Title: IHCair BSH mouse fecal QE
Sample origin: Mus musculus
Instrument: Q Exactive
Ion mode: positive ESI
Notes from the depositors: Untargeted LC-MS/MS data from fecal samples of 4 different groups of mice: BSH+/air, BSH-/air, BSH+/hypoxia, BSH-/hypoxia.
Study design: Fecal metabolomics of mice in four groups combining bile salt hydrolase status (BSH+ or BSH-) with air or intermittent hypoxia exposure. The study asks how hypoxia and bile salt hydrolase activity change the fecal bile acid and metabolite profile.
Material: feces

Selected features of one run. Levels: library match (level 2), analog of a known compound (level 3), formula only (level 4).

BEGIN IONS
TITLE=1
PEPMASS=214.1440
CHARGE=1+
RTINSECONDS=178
81.070 22 C6H9+
99.081 4
116.071 100 C5H10NO2+
168.139 8 C10H18NO+
214.144 13 C11H20NO3+ precursor
END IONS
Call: Likely formula C11H19NO3 ([M+H]+, ion C11H20NO3+). Likely class: Carboxylic acids and derivatives.
Structure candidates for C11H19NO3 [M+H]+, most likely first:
1-(4-methylpentanoyl)pyrrolidine-2-carboxylic acid, CC(C)CCC(=O)N1CCCC1C(=O)O (in silico) (10%)
1-hexanoylpyrrolidine-2-carboxylic acid, CCCCCC(=O)N1CCCC1C(=O)O (4%)
not listed (86%)

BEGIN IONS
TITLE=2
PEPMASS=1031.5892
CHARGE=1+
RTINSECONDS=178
126.022 100 C2H8NO3S+
147.117 5 C11H15+
159.117 10 C12H15+
161.133 8 C12H17+
173.133 4
175.149 4
185.133 4 C14H17+
199.148 7 C15H19+
208.064 8 C7H14NO4S+
209.133 4
213.165 5 C16H21+
223.150 3
241.161 4
319.242 14
337.253 33
355.264 13 C24H35O2+
450.270 4
462.268 57 C26H40NO4S+
480.278 76 C26H42NO5S+
498.290 7
END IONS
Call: The ion is C52H91N2O14S2+. Likely class: Steroids and steroid derivatives.
Structure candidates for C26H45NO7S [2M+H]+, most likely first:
taurohyocholic acid, CC(CCC(=O)NCCS(=O)(=O)O)C1CCC2C3C(O)C(O)C4CC(O)CCC4(C)C3CCC12C (30%)
not listed (70%)

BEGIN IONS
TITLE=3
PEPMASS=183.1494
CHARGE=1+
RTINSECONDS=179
83.049 5 C5H7O+
85.065 6 C5H9O+
100.076 57 C5H10NO+
113.964 7
156.139 100 C9H18NO+
183.149 16 C10H19N2O+ precursor
END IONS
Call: The ion is C10H19N2O+.

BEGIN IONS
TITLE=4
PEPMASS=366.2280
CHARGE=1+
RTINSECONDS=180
173.096 4
187.112 3
209.133 9
211.112 23
249.164 7 C19H21+
267.175 100 C19H23O+
285.185 25 C19H25O2+
295.169 3
313.180 20 C20H25O3+
331.191 40 C20H27O4+
END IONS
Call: Likely formula C20H28O5 ([M+NH4]+, ion C20H32NO5+). Likely class: Prenol lipids.

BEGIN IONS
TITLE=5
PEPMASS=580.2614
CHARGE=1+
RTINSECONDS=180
107.086 9 C8H11+
109.101 7
119.086 6
121.101 8 C9H13+
126.022 56 C2H8NO3S+
133.101 7 C10H13+
135.117 14 C10H15+
147.117 8 C11H15+
149.133 7 C11H17+
161.133 9 C12H17+
175.149 6 C13H19+
201.164 6 C15H21+
203.144 6 C14H19O+
208.064 12 C7H14NO4S+
211.149 9 C16H19+
215.180 14 C16H23+
225.163 6 C17H21+
229.159 8 C16H21O+
321.258 16 C24H33+
328.159 6
339.269 31 C24H35O+
464.284 100
END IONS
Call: [M+H]+ of C26H45NO9S2; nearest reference CC(CCC(=O)NCCS(=O)(=O)O)C1CCC2C3CCC4CC(OS(=O)(=O)O)CCC4(C)C3CC(O)C12C, or a close isomer. The spectrum does not separate it from CC(CCC(=O)NCCS(=O)(=O)O)C1CCC2C3C(O)CC4CC(OS(=O)(=O)O)CCC4(C)C3CCC12C.

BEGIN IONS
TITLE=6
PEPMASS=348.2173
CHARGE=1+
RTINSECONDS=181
173.096 5 C12H13O+
209.133 9
211.112 23
249.164 9 C19H21+
267.175 100 C19H23O+
285.185 28 C19H25O2+
295.171 3
313.180 14 C20H25O3+
331.191 40 C20H27O4+
END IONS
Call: Likely formula C20H26O4 ([M+NH4]+, ion C20H30NO4+).
Structure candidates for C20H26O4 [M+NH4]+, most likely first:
C=C(CO)c1ccc2c(c1)C(O)CC1C(C)(C(=O)O)CCCC21C (7%)
15-Hydroxy-7-oxodehydroabietic acid, CC(C)(O)c1ccc2c(c1)C(=O)CC1C(C)(C(=O)O)CCCC21C (3%)
not listed (90%)

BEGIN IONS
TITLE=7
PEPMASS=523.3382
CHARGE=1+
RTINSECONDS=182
87.056 31 C3H7N2O+
88.040 18 C3H6NO2+
95.086 3
133.061 100 C4H9N2O3+
147.117 3
159.117 5 C12H15+
161.133 4 C12H17+
173.133 3
319.242 9
337.253 20
355.264 7 C24H35O2+
424.286 4
452.280 16 C28H38NO4+
469.307 7 C28H41N2O4+
470.291 23 C28H40NO5+
487.318 20 C28H43N2O5+
505.328 8 C28H45N2O6+
523.339 4 C28H47N2O7+ precursor
END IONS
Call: Likely formula C28H46N2O7 ([M+H]+, ion C28H47N2O7+). Likely class: Steroids and steroid derivatives.

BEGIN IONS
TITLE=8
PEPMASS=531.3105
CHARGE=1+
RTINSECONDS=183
85.065 7
126.022 100 C2H8NO3S+
145.102 5 C11H13+
157.102 5
159.117 7 C12H15+
175.113 4 C12H15O+
208.064 8
209.132 5
211.148 7 C16H19+
215.144 4 C15H19O+
227.144 6 C16H19O+
229.159 8 C16H21O+
307.242 6
317.227 14
325.251 4
335.237 53
353.248 50
371.258 11 C24H35O3+
460.252 29 C26H38NO4S+
478.263 93 C26H40NO5S+
496.273 55 C26H42NO6S+
514.284 11 C26H44NO7S+
END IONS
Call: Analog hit: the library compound | CC(CCC(=O)O)C1CCC2C3C(O)CC4CC(NCCS(=O)(=O)O)CCC4(C)C3CCC12C | [M+NH4]+ | delta +13.9793 | +O -H2. Ion C26H47N2O7S+, neutral C26H43NO7S. Treat the relationship as a lead only.

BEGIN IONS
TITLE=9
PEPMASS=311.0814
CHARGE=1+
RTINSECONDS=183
92.050 12 C6H6N+ (*c1ccc(N)cc1)
108.044 27 C6H6NO+
127.050 2 C5H7N2O2+
154.061 3 C6H8N3O2+ (*Nc1cc(OC)nc(OC)n1)
155.069 4
156.012 54 C6H6NO2S+ (*S(=O)(=O)c1ccc(N)cc1)
156.077 62 C6H10N3O2+ (*Nc1cc(OC)nc(OC)n1)
173.059 3
218.023 12 C6H8N3O4S+ (*S(=O)(=O)Nc1cc(OC)nc(OC)n1)
230.080 3
245.104 20 C12H13N4O2+
311.081 100 C12H15N4O4S+ precursor
END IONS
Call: [M+H]+ of Sulfadimethoxine (C12H14N4O4S); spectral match. COc1cc(NS(=O)(=O)c2ccc(N)cc2)nc(OC)n1 Regioisomers cannot be ruled out by MS2. Compound class: Benzenoids / Benzene and substituted derivatives.

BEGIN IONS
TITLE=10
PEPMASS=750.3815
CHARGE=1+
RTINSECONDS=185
86.097 33 C5H12N+
120.081 82 C8H10N+
132.081 13 C9H10N+
141.103 9 C7H13N2O+
144.081 17 C10H10N+
159.092 100 C10H11N2+
170.060 12 C11H8NO+
180.102 36 C10H14NO2+
235.108 21 C12H15N2O3+
263.103 55 C13H15N2O4+
286.141 12
301.155 69 C17H21N2O3+
303.171 18 C17H23N2O3+
318.182 47 C17H24N3O3+
320.125 79
323.124 30 C15H19N2O6+
333.064 17
387.203 16
405.213 35
433.209 10 C21H29N4O6+
619.289 17
750.382 21 C38H52N7O9+ precursor
END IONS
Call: Likely formula C38H51N7O9 ([M+H]+, ion C38H52N7O9+). Likely class: Polypeptides.

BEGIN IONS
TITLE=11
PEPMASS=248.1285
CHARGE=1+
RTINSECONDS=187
105.070 36 C8H9+ (*CCc1ccccc1)
116.071 100 C5H10NO2+ (*N1CCCC1C(=O)O)
202.123 15 C13H16NO+
248.129 23 C14H18NO3+ precursor
END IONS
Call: Level 2: C14H17NO3 | [M+H]+ | O=C(O)C1CCCN1C(=O)CCc1ccccc1 Regioisomers cannot be ruled out by MS2.

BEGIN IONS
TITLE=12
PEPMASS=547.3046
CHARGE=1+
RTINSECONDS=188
105.070 7 C8H9+
126.022 75 C2H8NO3S+
145.101 5 C11H13+
147.117 6 C11H15+
157.101 5 C12H13+
159.117 5 C12H15+
175.112 6 C12H15O+
208.064 19 C7H14NO4S+
305.227 11
323.237 19
333.222 16
341.248 5 C23H33O2+
344.191 6 C17H30NO4S+
351.232 22
369.243 20
387.253 14 C24H35O4+
448.253 29 C25H38NO4S+
458.237 19 C26H36NO4S+
466.263 23 C25H40NO5S+
476.247 51 C26H38NO5S+
494.258 66 C26H40NO6S+
512.268 100 C26H42NO7S+
END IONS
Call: Tentative composition C26H47N2O8S+.

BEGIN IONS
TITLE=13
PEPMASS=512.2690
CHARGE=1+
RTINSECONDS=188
105.070 8 C8H9+
107.086 9 C8H11+
126.022 100 C2H8NO3S+
145.102 13 C11H13+
147.116 10 C11H15+
157.102 10 C12H13+
159.117 7 C12H15+
171.118 7 C13H15+
175.112 8 C12H15O+
199.148 10 C15H19+
208.065 23 C7H14NO4S+
305.227 14 C23H29+
323.238 23 C23H31O+
333.222 19 C24H29O+
351.233 26 C24H31O2+
369.243 22 C24H33O3+
387.254 8 C24H35O4+
448.253 23 C25H38NO4S+
458.237 14 C26H36NO4S+
466.263 13 C25H40NO5S+
476.246 29 C26H38NO5S+
494.258 22 C26H40NO6S+
END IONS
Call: The ion is C26H42NO7S+. Likely class: Steroids and steroid derivatives.

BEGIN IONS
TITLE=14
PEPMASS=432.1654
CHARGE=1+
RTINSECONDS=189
131.049 9 C9H7O+
137.060 3
150.068 5
162.068 4
163.075 4
207.029 13 C10H7O5+
209.045 6 C10H9O5+
233.045 4 C12H9O5+
263.055 12 C13H11O6+
337.070 4 C19H13O6+
387.108 100 C20H19O8+
END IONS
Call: Likely formula C22H22O8 ([M+NH4]+, ion C22H26NO8+). Likely class: Coumarinolignans.
Structure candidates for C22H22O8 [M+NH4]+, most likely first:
CCOc1ccc(C2Oc3c(c(OC)cc4ccc(=O)oc34)OC2CO)cc1OC (29%)
CCOc1ccc(C2Oc3c(OC)cc4ccc(=O)oc4c3OC2CO)cc1OC (in silico) (9%)
not listed (62%)

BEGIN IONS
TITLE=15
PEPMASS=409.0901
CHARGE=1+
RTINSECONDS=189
172.076 4
229.011 73 C10H6NaO5+
239.110 5
295.238 4
347.322 4
354.401 4
355.255 6
379.079 6 C19H16NaO7+
409.090 100 C20H18NaO8+ precursor
END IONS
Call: The ion is C20H18NaO8+. Likely class: Coumarinolignans.
Structure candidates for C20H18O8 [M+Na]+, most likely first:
COc1cc(C2Oc3c(c(CO)cc4ccc(=O)oc34)OC2CO)ccc1O (5%)
Cleomiscosin A, COc1cc(C2Oc3c(OC)cc4ccc(=O)oc4c3OC2CO)ccc1O (4%)
Cleomiscosin B, COc1cc(C2Oc3c(c(OC)cc4ccc(=O)oc34)OC2CO)ccc1O (4%)
COc1cc(C2Oc3c(CO)cc4ccc(=O)oc4c3OC2CO)ccc1O (3%)
COc1cc(O)cc(C2Oc3c(c(OC)cc4ccc(=O)oc34)OC2CO)c1 (3%)
not listed (81%)

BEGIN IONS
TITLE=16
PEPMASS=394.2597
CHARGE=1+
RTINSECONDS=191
148.076 6
173.096 4 C12H13O+
209.133 11 C16H17+
211.112 22 C15H15O+
225.128 3
249.164 7 C19H21+
267.175 100 C19H23O+
273.160 5
285.185 32 C19H25O2+
313.181 14 C20H25O3+
331.191 73 C20H27O4+
341.248 7
353.174 6
376.250 12 C22H34NO4+
394.259 7 C22H36NO5+ precursor
END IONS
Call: The ion is C22H36NO5+. Likely class: Prenol lipids.

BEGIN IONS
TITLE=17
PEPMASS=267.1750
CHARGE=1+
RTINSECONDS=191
81.070 4 C6H9+
95.086 3
107.086 4 C8H11+
143.086 5 C11H11+
155.086 4 C12H11+
167.086 5 C13H11+
169.101 10 C13H13+
173.096 6 C12H13O+
181.102 5 C14H13+
183.117 5 C14H15+
187.112 5 C13H15O+
193.101 5 C15H13+
197.096 10 C14H13O+
199.112 3
207.117 7 C16H15+
209.133 19 C16H17+
210.140 3
211.112 100 C15H15O+
221.133 4 C17H17+
225.127 9 C16H17O+
249.165 17 C19H21+
267.175 39 C19H23O+ precursor
END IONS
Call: The ion is C19H23O+.

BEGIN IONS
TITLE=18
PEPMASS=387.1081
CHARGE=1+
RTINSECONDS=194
105.070 4 C8H9+
130.042 16 C9H6O+•
131.049 40 C9H7O+
133.065 5 C9H9O+
137.060 4 C8H9O2+
145.065 16 C10H9O+
147.044 15 C9H7O2+
149.060 4 C9H9O2+
150.068 9
161.060 21 C10H9O2+
162.068 100 C10H10O2+•
163.076 8 C10H11O2+
179.034 6 C9H7O4+
207.029 23 C10H7O5+
209.045 13 C10H9O5+
221.061 4
249.055 6 C16H9O3+
277.050 4 C17H9O4+
337.071 89 C19H13O6+
357.096 5 C19H17O7+
369.098 9 C20H17O7+
387.108 25 C20H19O8+ precursor
END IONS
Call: Cleomiscosin A, C20H18O8, [M+H]+, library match (level 2). SMILES COc1cc(C2Oc3c(OC)cc4ccc(=O)oc4c3OC2CO)ccc1O Isomers are not excluded. Class: Lignans, neolignans and related compounds > Coumarinolignans.

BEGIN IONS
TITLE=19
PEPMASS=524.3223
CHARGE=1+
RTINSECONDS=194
88.039 21 C3H6NO2+
95.086 3
116.035 15 C4H6NO3+
134.045 100 C4H8NO4+
147.118 4 C11H15+
159.117 6 C12H15+
161.133 4 C12H17+
213.165 3
319.243 10
337.252 19
355.264 10 C24H35O2+
470.290 12 C28H40NO5+
488.302 21 C28H42NO6+
END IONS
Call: Likely formula C28H45NO8 ([M+H]+, ion C28H46NO8+). Likely class: Steroids and steroid derivatives.

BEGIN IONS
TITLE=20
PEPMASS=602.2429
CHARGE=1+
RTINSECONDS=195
148.004 100
361.251 5
486.265 93 C25H42O7S+•
504.276 45 C26H43NNaO5S+
522.286 4 C26H45NNaO6S+
END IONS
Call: Level 3: C26H45NO9S2 | [M+Na]+ | CC(CCC(=O)NCCS(=O)(=O)O)C1CCC2C3CCC4CC(OS(=O)(=O)O)CCC4(C)C3CC(O)C12C or isomer The isomer CC(CCC(=O)NCCS(=O)(=O)O)C1CCC2C3C(O)CC4CC(OS(=O)(=O)O)CCC4(C)C3CCC12C fits about as well.
